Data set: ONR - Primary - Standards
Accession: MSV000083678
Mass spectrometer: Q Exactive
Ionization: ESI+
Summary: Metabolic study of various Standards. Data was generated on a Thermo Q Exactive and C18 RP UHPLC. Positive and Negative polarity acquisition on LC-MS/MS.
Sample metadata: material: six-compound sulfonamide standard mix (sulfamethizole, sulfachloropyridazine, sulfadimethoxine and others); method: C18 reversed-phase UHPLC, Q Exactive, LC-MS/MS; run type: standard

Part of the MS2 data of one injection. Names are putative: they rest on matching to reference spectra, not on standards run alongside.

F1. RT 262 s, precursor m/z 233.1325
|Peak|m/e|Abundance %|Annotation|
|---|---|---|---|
|1|91.0543|48|C7H7+|
|2|92.0578|2||
|3|105.0699|25|C8H9+|
|4|117.0699|18|C9H9+|
|5|129.0701|2|C10H9+|
|6|141.0698|2||
|7|155.0856|9|C12H11+|
|8|178.0779|4||
|9|179.0854|2||
|10|191.0855|16|C15H11+|
|11|192.0920|2||
|12|203.0857|3|C16H11+|
|13|204.0931|5|C16H12+•|
|14|205.1013|12|C16H13+|
|15|218.1092|14|C17H14+•|
|16|231.1173|1||
|17|233.1326|100|precursor|
Annotation: Ion formula C18H17+; adduct and structure open.

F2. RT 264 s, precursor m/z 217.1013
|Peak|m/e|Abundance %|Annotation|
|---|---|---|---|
|1|76.8906|2||
|2|128.8465|2||
|3|194.9461|3||
|4|202.0780|10|C16H10+•|
|5|203.0854|47|C16H11+|
|6|207.0386|3||
|7|217.1024|100|precursor|
Annotation: Ion formula C17H13+; adduct and structure open.

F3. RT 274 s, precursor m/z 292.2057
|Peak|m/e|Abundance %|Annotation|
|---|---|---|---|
|1|56.9275|6||
|2|72.0807|8|C4H10N+|
|3|91.0543|26|C7H7+|
|4|92.0050|6||
|5|98.0964|7|C6H12N+|
|6|101.0597|7||
|7|105.0697|25|C8H9+|
|8|117.0698|34|C9H9+|
|9|233.1322|37|C18H17+|
|10|292.2062|100|precursor|
Annotation: Ion C21H26N+, likely [M+H]+ of C21H25N; structure open.
Candidates, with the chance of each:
  CCN(C)CCC=C1c2ccccc2CCc2ccccc21 as [M+H]+: 44%
  CC(C)NCCC=C1c2ccccc2CCc2ccccc21 as [M+H]+: 17%
  C[N+](C)(C)CCC=C1c2ccccc2CCc2ccccc21 as [M]+: 6%
  something else: 33%

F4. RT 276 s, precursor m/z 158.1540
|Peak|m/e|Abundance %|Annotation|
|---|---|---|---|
|1|57.0339|1||
|2|57.0704|12|C4H9+|
|3|76.9333|2||
|4|102.0913|51|C5H12NO+|
|5|103.0947|1||
|6|116.1068|1||
|7|117.9594|5||
|8|125.0026|2||
|9|135.9700|1||
|10|158.1540|100|precursor|
Annotation: Ion C9H20NO+, likely [M+H]+ of C9H19NO; structure open.

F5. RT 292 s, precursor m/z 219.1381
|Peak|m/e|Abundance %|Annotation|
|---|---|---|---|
|1|57.0478|6||
|2|57.0704|14|C4H9+|
|3|83.0492|29|C5H7O+|
|4|109.0647|66|C7H9O+|
|5|135.0800|11|C9H11O+|
|6|163.0750|15|C10H11O2+|
|7|173.1321|13|C13H17+|
|8|182.8629|8||
|9|187.1568|8||
|10|191.1424|31|C13H19O+|
|11|201.1271|28|C14H17O+|
|12|219.1380|100|precursor|
Annotation: Ion formula C14H19O2+; adduct and structure open.

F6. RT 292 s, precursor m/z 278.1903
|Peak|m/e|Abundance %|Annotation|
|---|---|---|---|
|1|58.0656|3|C3H8N+ dimethyliminium|
|2|80.9479|2||
|3|84.0809|12|C5H10N+|
|4|91.0543|40|C7H7+ benzyl/tropylium|
|5|105.0699|29|C8H9+|
|6|117.0699|30|C9H9+|
|7|129.0699|3|C10H9+|
|8|155.0857|8|C12H11+|
|9|178.0775|4||
|10|179.0854|3|C14H11+|
|11|191.0854|14|C15H11+|
|12|193.1007|1|C15H13+|
|13|204.0933|1||
|14|205.1014|9|C16H13+ from *C=C1c2ccccc2CCc2ccccc21|
|15|207.1157|1||
|16|218.1091|5|C17H14+•|
|17|233.1325|44|C18H17+|
|18|234.1360|1||
|19|278.1901|100|precursor|
Annotation: Putatively Amitriptyline (C20H23N, [M+H]+): CN(C)CCC=C1c2ccccc2CCc2ccccc21

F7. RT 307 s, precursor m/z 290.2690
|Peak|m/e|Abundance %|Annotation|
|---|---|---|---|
|1|56.0500|5|C3H6N+|
|2|57.0704|3|C4H9+|
|3|58.0657|5|C3H8N+|
|4|60.0448|1||
|5|71.0858|2|C5H11+|
|6|74.0604|8|C3H8NO+|
|7|86.0601|2||
|8|88.0757|8|C4H10NO+|
|9|118.0863|4|C5H12NO2+|
|10|122.0812|8|C4H12NO3+|
|11|242.2479|41|C15H32NO+|
|12|243.2513|4||
|13|272.2585|1||
|14|290.2688|100|precursor|
Annotation: Ion C16H36NO3+, likely [M+H]+ of C16H35NO3; structure open. Class: Organonitrogen compounds.
Candidates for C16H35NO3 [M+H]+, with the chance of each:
  N,N-bis(2-hydroxyethyl)dodecan-1-amine oxide, CCCCCCCCCCCC[N+]([O-])(CCO)CCO: 49%
  something else: 51%

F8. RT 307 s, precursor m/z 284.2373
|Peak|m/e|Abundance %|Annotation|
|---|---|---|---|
|1|58.0656|2|C3H8N+|
|2|63.9017|2||
|3|67.0544|2|C5H7+|
|4|69.0699|2|C5H9+|
|5|84.9597|2||
|6|95.0855|7|C7H11+|
|7|109.1014|8|C8H13+|
|8|117.0699|31|C9H9+|
|9|123.1168|2|C9H15+|
|10|127.9210|2||
|11|129.0698|7|C10H9+|
|12|143.0856|30|C11H11+|
|13|157.1012|8|C12H13+|
|14|171.1167|4|C13H15+|
|15|183.1168|2|C14H15+|
|16|185.1329|2|C14H17+|
|17|197.1327|8|C15H17+|
|18|219.0733|2||
|19|284.2371|100|precursor|
Annotation: Ion formula C20H30N+; adduct and structure open.

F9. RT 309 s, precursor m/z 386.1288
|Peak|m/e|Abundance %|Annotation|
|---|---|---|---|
|1|53.0213|1||
|2|65.8815|1||
|3|106.0648|3|C7H8N+|
|4|108.0245|2||
|5|108.0446|3|C6H6NO+|
|6|156.0118|13|C6H6NO2S+|
|7|157.0488|3||
|8|178.0860|2||
|9|214.0838|2||
|10|229.1088|56|C12H13N4O+|
|11|230.1158|28|C12H14N4O+•|
|12|231.1245|32|C12H15N4O+|
|13|235.8190|2||
|14|293.0695|3|C12H13N4O3S+|
|15|311.0780|2||
|16|320.1505|4||
|17|386.1282|100|precursor|
Annotation: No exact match. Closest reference: Sulfapyrazole, Cc1cc(NS(=O)(=O)c2ccc(N)cc2)n(-c2ccccc2)n1 ([M+H]+ 329.1067), shifted by +57.0215 (+C2H3NO). 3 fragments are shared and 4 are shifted. That gives C18H19N5O3S ([M+H]+). Treat the relationship as a lead only.

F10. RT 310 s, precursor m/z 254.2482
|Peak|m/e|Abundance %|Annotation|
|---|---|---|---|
|1|56.0308|1||
|2|57.0703|2|C4H9+|
|3|58.0655|1|C3H8N+|
|4|70.0656|2|C4H8N+|
|5|86.0601|7|C4H8NO+|
|6|100.0758|26|C5H10NO+|
|7|112.8764|1||
|8|254.2480|100|precursor|
Annotation: Ion formula C16H32NO+; adduct and structure open.

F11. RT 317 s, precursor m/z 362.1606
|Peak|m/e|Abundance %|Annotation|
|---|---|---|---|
|1|63.9244|1||
|2|176.9834|2||
|3|204.1022|6|C12H14NO2+|
|4|222.1131|3|C12H16NO3+|
|5|228.0660|6|C13H10NO3+|
|6|230.0802|2|C13H12NO3+|
|7|232.0965|2|C13H14NO3+|
|8|232.1319|3||
|9|246.0749|2|C13H12NO4+|
|10|246.1137|11|C14H16NO3+|
|11|258.1120|3|C15H16NO3+|
|12|260.0923|2|C14H14NO4+|
|13|274.1072|9|C15H16NO4+|
|14|302.1379|2|C17H20NO4+|
|15|306.1341|8|C16H20NO5+|
|16|334.1281|11|C17H20NO6+|
|17|334.1646|3|C18H24NO5+|
|18|362.1601|100|precursor|
Annotation: Best ion formula, uncertain: C19H24NO6+.

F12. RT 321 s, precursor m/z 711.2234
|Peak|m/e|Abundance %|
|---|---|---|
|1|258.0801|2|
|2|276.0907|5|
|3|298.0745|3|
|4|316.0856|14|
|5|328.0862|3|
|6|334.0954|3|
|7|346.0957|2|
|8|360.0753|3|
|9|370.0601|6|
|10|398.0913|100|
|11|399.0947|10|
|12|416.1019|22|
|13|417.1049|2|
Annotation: No confident match or formula.
